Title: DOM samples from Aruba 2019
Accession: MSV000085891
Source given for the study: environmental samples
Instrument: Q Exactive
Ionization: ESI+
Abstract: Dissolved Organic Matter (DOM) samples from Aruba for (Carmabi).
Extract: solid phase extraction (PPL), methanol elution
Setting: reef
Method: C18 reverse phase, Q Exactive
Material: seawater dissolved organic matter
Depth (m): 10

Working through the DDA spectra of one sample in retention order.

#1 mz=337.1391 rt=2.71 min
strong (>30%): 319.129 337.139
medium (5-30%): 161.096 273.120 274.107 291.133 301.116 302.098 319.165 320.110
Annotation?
Peaks explained: 319.129 C16H19N2O5+, 274.107 C15H16NO4+. The ion is C16H21N2O6+. Confidence 0.99.

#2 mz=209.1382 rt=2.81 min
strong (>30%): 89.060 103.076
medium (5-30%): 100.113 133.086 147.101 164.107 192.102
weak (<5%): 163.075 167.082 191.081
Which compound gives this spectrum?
Assigned ions: 103.076 C5H11O2+, 89.060 C4H9O2+. C9H21O5+; most likely C9H20O5 as [M+H]+. No structure assigned. Confidence 0.98.
Ranked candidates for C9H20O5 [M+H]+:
  COCCOCCOCCOCCO (44%)
  something else (56%)

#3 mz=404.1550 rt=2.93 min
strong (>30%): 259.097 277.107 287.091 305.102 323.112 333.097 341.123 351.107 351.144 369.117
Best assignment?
Fragments: 351.107 C17H19O8+, 333.097 C17H17O7+, 323.112 C16H19O7+, 305.102 C16H17O6+. C17H26NO10+; most likely C17H22O10 as [M+NH4]+. No structure assigned. Confidence 0.97.

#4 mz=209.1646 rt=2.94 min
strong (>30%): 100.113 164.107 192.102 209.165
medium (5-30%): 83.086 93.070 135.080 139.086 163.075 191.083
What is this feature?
Fragment formulas: 164.107 C10H14NO+, 100.113 C6H14N+. The ion is C12H21N2O+. Confidence 0.96.

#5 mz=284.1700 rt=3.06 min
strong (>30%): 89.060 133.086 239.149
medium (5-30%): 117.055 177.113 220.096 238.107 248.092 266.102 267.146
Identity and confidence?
Fragments: 239.149 C10H23O6+, 133.086 C6H13O3+, 89.060 C4H9O2+. C11H26NO7+; most likely C11H22O7 as [M+NH4]+. No structure assigned. Confidence 0.98.
Ranked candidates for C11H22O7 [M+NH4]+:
  O=COCCOCCOCCOCCOCCO (in silico) (10%)
  COC(=O)COCCOCCOCCOCCO (4%)
  something else (86%)

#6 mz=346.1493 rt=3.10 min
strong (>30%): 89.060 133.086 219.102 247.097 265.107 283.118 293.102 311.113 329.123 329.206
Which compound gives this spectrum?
Peaks explained: 311.113 C15H19O7+, 293.102 C15H17O6+, 89.060 C4H9O2+. C15H24NO8+; most likely C15H20O8 as [M+NH4]+. No structure assigned. Confidence 0.99.

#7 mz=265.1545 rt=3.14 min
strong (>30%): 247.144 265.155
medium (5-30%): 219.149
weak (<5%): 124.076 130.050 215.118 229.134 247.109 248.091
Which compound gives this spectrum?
Assigned ions: 247.144 C14H19N2O2+, 229.134 C14H17N2O+, 219.149 C13H19N2O+, 215.118 C13H15N2O+. The ion is C14H21N2O3+. Confidence 1.00.

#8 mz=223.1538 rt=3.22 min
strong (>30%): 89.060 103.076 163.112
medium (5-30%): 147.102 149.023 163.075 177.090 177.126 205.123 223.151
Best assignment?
Main product ions: 147.102 C7H15O3+, 103.076 C5H11O2+, 89.060 C4H9O2+. C10H23O5+; most likely C10H22O5 as [M+H]+. No structure assigned. Likely class: Organooxygen compounds. Confidence 0.93.
Ranked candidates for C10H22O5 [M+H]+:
  CC(O)COC(C)COCCOCCO (in silico) (16%)
  2-[2-[2-(2-hydroxyethoxy)ethoxy]propoxy]propan-1-ol, CC(CO)OCC(C)OCCOCCO (8%)
  CC(CO)OC(C)COCCOCCO (in silico) (3%)
  something else (73%)

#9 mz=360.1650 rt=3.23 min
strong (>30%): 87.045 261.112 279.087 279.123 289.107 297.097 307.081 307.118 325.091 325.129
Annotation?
Assigned ions: 325.129 C16H21O7+, 307.118 C16H19O6+, 279.123 C15H19O5+, 87.045 C4H7O2+. C16H26NO8+; most likely C16H22O8 as [M+NH4]+. No structure assigned. Confidence 0.99.

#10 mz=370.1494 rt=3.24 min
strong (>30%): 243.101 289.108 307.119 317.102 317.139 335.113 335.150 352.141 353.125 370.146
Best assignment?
Assigned ions: 335.113 C17H19O7+, 289.108 C16H17O5+. The ion is C17H24NO8+. Confidence 1.00.

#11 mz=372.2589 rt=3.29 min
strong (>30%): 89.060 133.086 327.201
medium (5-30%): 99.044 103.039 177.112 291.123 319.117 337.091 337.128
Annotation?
Fragments: 327.201 C14H31O8+, 133.086 C6H13O3+, 89.060 C4H9O2+. C16H38NO8+; most likely C16H34O8 as [M+NH4]+. No structure assigned. Likely class: Organooxygen compounds. Confidence 0.92.
Ranked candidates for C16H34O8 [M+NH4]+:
  CCOCCOCCOCCOCCOCCOCCOCCO (20%)
  something else (80%)

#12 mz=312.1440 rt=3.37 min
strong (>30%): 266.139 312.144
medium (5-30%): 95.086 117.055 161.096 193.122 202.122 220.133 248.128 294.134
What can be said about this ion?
Main product ions: 266.139 C14H20NO4+, 161.096 C11H13O+. C15H22NO6+; most likely C15H21NO6 as [M+H]+. No structure assigned. Confidence 0.99.
Ranked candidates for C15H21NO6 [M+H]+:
  Domoic acid, CC(=CC=CC(C)C(=O)O)C1CNC(C(=O)O)C1CC(=O)O (11%)
  something else (89%)

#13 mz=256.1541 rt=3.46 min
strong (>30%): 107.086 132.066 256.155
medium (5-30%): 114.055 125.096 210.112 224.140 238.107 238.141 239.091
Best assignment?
Fragment formulas: 132.066 C5H10NO3+, 125.096 C8H13O+, 114.055 C5H8NO2+, 107.086 C8H11+. The ion is C13H22NO4+. Confidence 0.96.

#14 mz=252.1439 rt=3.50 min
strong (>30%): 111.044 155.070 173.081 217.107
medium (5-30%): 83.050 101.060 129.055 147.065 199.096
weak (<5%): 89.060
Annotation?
Main product ions: 217.107 C10H17O5+, 173.081 C8H13O4+, 155.070 C8H11O3+, 111.044 C6H7O2+. The ion is C10H22NO6+. Confidence 1.00.

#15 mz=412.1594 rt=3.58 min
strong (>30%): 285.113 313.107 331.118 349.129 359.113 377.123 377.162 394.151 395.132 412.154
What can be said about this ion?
Fragments: 377.123 C19H21O8+, 359.113 C19H19O7+, 331.118 C18H19O6+, 313.107 C18H17O5+. The ion is C19H26NO9+. Confidence 0.99.

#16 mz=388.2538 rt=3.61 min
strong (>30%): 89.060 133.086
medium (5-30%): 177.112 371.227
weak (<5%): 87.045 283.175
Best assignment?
C16H34O9, seen as [M+NH4]+; assigned to Octaethylene glycol, OCCOCCOCCOCCOCCOCCOCCOCCO. Likely class: Organooxygen compounds. Confidence 0.91.
Ranked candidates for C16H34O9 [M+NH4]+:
  Octaethylene glycol, OCCOCCOCCOCCOCCOCCOCCOCCO (91%)
  something else (9%)

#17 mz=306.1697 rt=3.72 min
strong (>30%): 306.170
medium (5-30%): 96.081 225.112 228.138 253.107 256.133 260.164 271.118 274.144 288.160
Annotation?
Main product ions: 288.160 C17H22NO3+, 274.144 C16H20NO3+. C17H24NO4+; most likely C17H23NO4 as [M+H]+. No structure assigned. Confidence 0.87.

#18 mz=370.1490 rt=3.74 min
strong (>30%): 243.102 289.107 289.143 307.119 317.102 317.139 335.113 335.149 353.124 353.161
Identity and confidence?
Peaks explained: 353.124 C17H21O8+, 335.113 C17H19O7+. The ion is C17H24NO8+. Confidence 0.99.

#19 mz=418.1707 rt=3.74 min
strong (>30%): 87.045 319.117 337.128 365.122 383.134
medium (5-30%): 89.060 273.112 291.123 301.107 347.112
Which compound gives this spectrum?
C18H28NO10+; most likely C18H24O10 as [M+NH4]+. No structure assigned. Confidence 0.88.

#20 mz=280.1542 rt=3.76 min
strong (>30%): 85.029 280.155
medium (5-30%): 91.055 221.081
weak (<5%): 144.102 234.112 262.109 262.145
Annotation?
The ion is C15H22NO4+. Likely class: Fatty Acyls. Confidence 1.00.
